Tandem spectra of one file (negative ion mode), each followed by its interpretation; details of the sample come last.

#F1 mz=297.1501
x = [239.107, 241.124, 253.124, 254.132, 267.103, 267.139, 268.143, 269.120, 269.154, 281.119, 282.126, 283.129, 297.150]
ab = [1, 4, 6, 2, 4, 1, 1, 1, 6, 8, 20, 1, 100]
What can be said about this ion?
The ion is C19H21O3-. Energy setting: 27.5.

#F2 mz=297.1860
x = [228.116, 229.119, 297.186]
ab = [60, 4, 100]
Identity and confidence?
Likely formula C20H26O2 ([M-H]-, ion C20H25O2-). Energy setting: 27.5.
Candidates for C20H26O2 [M-H]-, with the chance of each: 0.15 CC(C)=CCCc1c(C)ccc2cc(C(C)C)c(O)c(O)c12 | 0.85 other

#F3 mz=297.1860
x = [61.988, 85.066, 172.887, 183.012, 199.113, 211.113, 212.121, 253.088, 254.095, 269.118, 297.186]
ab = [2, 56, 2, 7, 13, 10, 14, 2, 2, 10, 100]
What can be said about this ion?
Likely formula C20H26O2 ([M-H]-, ion C20H25O2-). Likely class: Naphthalenes. Energy setting: 27.5.
Candidates for C20H26O2 [M-H]-, with the chance of each: 0.47 Cc1ccc2cc(C(C)C)c(O)cc2c1CCC(=O)C(C)C | 0.53 other

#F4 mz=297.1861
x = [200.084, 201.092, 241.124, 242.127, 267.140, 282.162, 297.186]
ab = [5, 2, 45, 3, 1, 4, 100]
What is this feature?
Likely formula C20H26O2 ([M-H]-, ion C20H25O2-). Energy setting: 27.5.
Candidates for C20H26O2 [M-H]-, with the chance of each: 0.30 CC1(C)CC2CC(C)(C1)Oc1c2cc(O)c2c1C1CCC2C1 | 0.15 CC(C)c1cc2c(c(O)c1O)C1=CCCC(C)(C)C1(C)C=C2 | 0.11 CC(C)c1c(O)ccc2c1C(=O)C=C1C(C)(C)CCCC12C | 0.05 Cc1ccc2cc(C(C)C)c(O)c3c2c1CCCC(C)(C)O3 | 0.04 CC(C)=CC1CC(C)C2C=CC(C)c3c(O)c(O)c(C)c1c32 (in silico) | 0.35 other

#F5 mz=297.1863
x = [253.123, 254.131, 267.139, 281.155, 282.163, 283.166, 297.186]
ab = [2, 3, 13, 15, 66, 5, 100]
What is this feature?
Likely formula C20H26O2 ([M-H]-, ion C20H25O2-). Energy setting: 27.5.

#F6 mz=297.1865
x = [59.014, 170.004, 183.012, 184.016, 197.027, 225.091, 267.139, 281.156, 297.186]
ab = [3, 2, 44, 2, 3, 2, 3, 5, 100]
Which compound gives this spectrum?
No annotation. Energy setting: 27.5.

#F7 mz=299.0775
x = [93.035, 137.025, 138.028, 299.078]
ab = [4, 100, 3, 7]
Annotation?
Likely formula C13H16O8 ([M-H]-, ion C13H15O8-). Likely class: Organooxygen compounds. Energy setting: 27.5.
Candidates for C13H16O8 [M-H]-, with the chance of each: 0.15 Benzoic acid + 1O, O-Hex, O=C(O)c1ccc(OC2OC(CO)C(O)C(O)C2O)cc1 | 0.85 other

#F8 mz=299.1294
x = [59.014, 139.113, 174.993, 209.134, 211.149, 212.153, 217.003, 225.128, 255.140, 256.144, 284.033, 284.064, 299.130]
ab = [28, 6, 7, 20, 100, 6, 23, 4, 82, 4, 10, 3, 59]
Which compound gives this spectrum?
Ion formula probably C18H19O4-. Energy setting: 27.5.

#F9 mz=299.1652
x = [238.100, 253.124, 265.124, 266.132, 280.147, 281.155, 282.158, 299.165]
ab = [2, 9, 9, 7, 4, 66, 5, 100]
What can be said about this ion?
Likely formula C19H24O3 ([M-H]-, ion C19H23O3-). Energy setting: 27.5.

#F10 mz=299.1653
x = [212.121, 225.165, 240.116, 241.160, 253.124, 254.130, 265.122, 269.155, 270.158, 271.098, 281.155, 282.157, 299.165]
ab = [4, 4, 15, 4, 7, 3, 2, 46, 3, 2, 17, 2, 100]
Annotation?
Likely formula C19H24O3 ([M-H]-, ion C19H23O3-). Energy setting: 27.5.
Candidates for C19H24O3 [M-H]-, with the chance of each: 0.11 CC(CO)c1c(O)cc2c3c(ccc2c1O)C(C)(C)CCC3 | 0.08 CC(CO)c1cc2ccc3c(c2c(O)c1O)CCCC3(C)C (in silico) | 0.81 other

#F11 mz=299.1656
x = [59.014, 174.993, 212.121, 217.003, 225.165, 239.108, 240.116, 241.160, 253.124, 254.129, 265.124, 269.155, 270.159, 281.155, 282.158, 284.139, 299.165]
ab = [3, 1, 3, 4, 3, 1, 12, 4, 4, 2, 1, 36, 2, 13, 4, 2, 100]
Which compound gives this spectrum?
Likely formula C19H24O3 ([M-H]-, ion C19H23O3-). Energy setting: 27.5.
Candidates for C19H24O3 [M-H]-, with the chance of each: 0.11 CC(CO)c1c(O)cc2c3c(ccc2c1O)C(C)(C)CCC3 | 0.08 CC(CO)c1cc2ccc3c(c2c(O)c1O)CCCC3(C)C (in silico) | 0.81 other

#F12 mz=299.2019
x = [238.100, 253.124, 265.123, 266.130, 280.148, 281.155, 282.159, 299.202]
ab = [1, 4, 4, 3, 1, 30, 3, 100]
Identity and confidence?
Not annotated. Energy setting: 27.5.
